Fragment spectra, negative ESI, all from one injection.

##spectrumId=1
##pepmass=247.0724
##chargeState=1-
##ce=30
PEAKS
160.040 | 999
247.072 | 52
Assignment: C12H11N2O4-; most likely C12H12N2O4 as [M-H]-. No structure assigned. Eluted at 393 s.
Peak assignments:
  160.040 C9H6NO2- (C3H5NO2 lost)
  247.072 C12H11N2O4- precursor

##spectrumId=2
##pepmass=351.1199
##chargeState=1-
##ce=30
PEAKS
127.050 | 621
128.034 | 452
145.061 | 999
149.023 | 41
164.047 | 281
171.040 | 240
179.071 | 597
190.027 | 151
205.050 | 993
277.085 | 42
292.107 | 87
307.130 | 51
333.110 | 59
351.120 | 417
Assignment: Composition C16H19N2O7-; not identified further. Eluted at 394 s.
Peak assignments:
  127.050 C5H7N2O2-
  128.034 C5H6NO3-
  145.061 C5H9N2O3-
  149.023 C8H5O3-
  164.047 C9H8O3-•
  171.040 C6H7N2O4-
  179.071 C10H11O3-
  205.050 C11H9O4-
  351.120 C16H19N2O7- precursor

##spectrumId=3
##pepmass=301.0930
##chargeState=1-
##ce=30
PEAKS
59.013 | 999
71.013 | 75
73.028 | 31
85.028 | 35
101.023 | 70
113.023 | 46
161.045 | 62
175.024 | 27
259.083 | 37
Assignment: Composition C13H17O8-; not identified further. Eluted at 400 s.
Peak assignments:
  59.013 C2H3O2-
  71.013 C3H3O2-
  101.023 C4H5O3-
  113.023 C5H5O3-
  161.045 C6H9O5-

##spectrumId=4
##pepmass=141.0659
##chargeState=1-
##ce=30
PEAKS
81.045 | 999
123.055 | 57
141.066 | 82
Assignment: Composition C6H9N2O2-; not identified further. Eluted at 404 s.
Peak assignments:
  81.045 C4H5N2- (C2H4O2 lost)
  123.055 C6H7N2O- (H2O lost)
  141.066 C6H9N2O2- precursor

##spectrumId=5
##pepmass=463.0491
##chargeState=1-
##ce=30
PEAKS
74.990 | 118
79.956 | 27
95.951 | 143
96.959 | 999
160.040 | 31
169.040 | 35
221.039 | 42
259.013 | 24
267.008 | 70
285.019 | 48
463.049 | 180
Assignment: C16H19N2O10S2-; most likely C16H20N2O10S2 as [M-H]-. No structure assigned. Eluted at 404 s.
Peak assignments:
  74.990 C2H3OS-
  96.959 HO4S-
  463.049 C16H19N2O10S2- precursor
Structure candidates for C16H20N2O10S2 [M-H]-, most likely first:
  4-Hydroxy-3-indolylmethylglucosinolate, O=S(=O)(O)ON=C(Cc1c[nH]c2cccc(O)c12)SC1OC(CO)C(O)C(O)C1O (13%)
  O=S(=O)(O)ON=C(Cc1cc2c(O)cccc2[nH]1)SC1OC(CO)C(O)C(O)C1O (5%)
  O=S(=O)(O)ON=C(Cc1cn(O)c2ccccc12)SC1OC(CO)C(O)C(O)C1O (3%)
  not listed (79%)

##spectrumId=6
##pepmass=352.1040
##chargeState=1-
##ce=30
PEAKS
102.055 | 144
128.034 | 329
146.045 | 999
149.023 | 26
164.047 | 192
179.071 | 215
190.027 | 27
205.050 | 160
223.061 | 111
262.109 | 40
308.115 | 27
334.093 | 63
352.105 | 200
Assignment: C16H18NO8-; most likely C16H19NO8 as [M-H]-. No structure assigned. Eluted at 427 s.
Peak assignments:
  102.055 C4H8NO2-
  128.034 C5H6NO3-
  146.045 C5H8NO4-
  164.047 C9H8O3-•
  179.071 C10H11O3-
  205.050 C11H9O4-
  223.061 C14H9NO2-•
Structure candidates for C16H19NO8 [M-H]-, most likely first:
  COc1cc(C=CC(=O)NC(CCC(=O)O)C(=O)O)cc(OC)c1O (in silico) (19%)
  not listed (81%)

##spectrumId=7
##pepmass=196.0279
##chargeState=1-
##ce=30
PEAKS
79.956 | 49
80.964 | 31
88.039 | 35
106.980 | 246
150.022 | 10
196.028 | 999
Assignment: Ion formula probably C5H10NO5S-. Eluted at 428 s.
Peak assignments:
  80.964 HO3S-
  88.039 C3H6NO2-
  106.980 C2H3O3S- (C3H7NO2 lost)
  150.022 C4H8NO3S- (CH2O2 lost)
  196.028 C5H10NO5S- precursor

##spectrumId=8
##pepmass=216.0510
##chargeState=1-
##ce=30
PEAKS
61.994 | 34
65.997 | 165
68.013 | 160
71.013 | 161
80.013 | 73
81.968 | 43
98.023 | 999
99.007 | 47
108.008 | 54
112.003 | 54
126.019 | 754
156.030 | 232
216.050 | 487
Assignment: Composition C8H10NO6-; not identified further. Eluted at 430 s.
Peak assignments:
  65.997 C3NO-
  68.013 C3H2NO-
  71.013 C3H3O2-
  80.013 C4H2NO-
  98.023 C4H4NO2-
  99.007 C4H3O3-
  112.003 C4H2NO3-
  126.019 C5H4NO3- (C3H6O3 lost)
  156.030 C6H6NO4- (C2H4O2 lost)
  216.050 C8H10NO6- precursor

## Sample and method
Species: Arabidopsis thaliana
MS platform: Thermo Q Exactive HF hybrid Orbitrap
Material: plant tissue
Method: HILIC amide, negative mode
Study: Arabidopsis Nit1 knockout metabolomics
